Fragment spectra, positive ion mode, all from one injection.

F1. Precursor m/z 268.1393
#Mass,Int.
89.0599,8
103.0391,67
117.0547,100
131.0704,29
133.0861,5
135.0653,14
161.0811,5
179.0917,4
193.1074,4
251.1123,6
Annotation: Likely formula C10H18O7 ([M+NH4]+, ion C10H22NO7+). Likely class: Carboxylic acids and derivatives. It comes off at 3.5 min.
Peaks: 251.1123: C10H19O7+ (NH3 lost) | 193.1074: C8H17O5+ (C2H5NO2 lost) | 179.0917: C7H15O5+ (C3H7NO2 lost) | 161.0811: C7H13O4+ | 135.0653: C5H11O4+ | 133.0861: C6H13O3+ | 131.0704: C6H11O3+ | 117.0547: C5H9O3+ | 103.0391: C4H7O3+ | 89.0599: C4H9O2+

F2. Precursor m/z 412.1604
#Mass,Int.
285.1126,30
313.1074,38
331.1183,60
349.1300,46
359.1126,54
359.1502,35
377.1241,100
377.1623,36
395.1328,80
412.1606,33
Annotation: Ion formula C19H26NO9+; adduct and structure open. It comes off at 3.5 min.
Peaks: 412.1606: C19H26NO9+ (precursor) | 377.1241: C19H21O8+ (H2O + NH3 lost) | 359.1126: C19H19O7+ (2 H2O + NH3 lost) | 331.1183: C18H19O6+ (CH7NO3 lost) | 313.1074: C18H17O5+ (CH9NO4 lost) | 285.1126: C17H17O4+

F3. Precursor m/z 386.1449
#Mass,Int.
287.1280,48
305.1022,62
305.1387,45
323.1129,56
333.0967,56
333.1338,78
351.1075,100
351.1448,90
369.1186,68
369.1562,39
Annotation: Likely formula C17H20O9 ([M+NH4]+, ion C17H24NO9+). It comes off at 3.5 min.
Peaks: 369.1186: C17H21O9+ (NH3 lost) | 351.1075: C17H19O8+ (H2O + NH3 lost) | 333.0967: C17H17O7+ (2 H2O + NH3 lost) | 323.1129: C16H19O7+ (CH5NO2 lost) | 305.1022: C16H17O6+ (CH7NO3 lost)

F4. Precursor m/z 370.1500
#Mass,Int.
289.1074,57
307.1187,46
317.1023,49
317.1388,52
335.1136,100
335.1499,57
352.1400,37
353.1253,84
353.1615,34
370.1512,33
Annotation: Ion formula C17H24NO8+; adduct and structure open. It comes off at 3.5 min.
Peaks: 370.1512: C17H24NO8+ (precursor) | 352.1400: C17H22NO7+ (H2O lost) | 335.1136: C17H19O7+ (H2O + NH3 lost) | 317.1023: C17H17O6+ (2 H2O + NH3 lost) | 307.1187: C16H19O6+ (CH5NO2 lost) | 289.1074: C16H17O5+ (CH7NO3 lost)

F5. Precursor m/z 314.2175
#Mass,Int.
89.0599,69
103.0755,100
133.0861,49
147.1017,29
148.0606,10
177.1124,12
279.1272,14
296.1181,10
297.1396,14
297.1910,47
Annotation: Likely formula C13H28O7 ([M+NH4]+, ion C13H32NO7+). It comes off at 3.6 min.
Candidates for C13H28O7 [M+NH4]+, with the chance of each: hexaethylene glycol monomethyl ether, COCCOCCOCCOCCOCCOCCO, p=46% | something else, p=54%
Peaks: 297.1910: C13H29O7+ (NH3 lost) | 147.1017: C7H15O3+ | 133.0861: C6H13O3+ | 103.0755: C5H11O2+ | 89.0599: C4H9O2+

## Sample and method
Source given for the study: Ocean Environmental Samples
Instrument: Q Exactive
Method: Q Exactive
Dataset: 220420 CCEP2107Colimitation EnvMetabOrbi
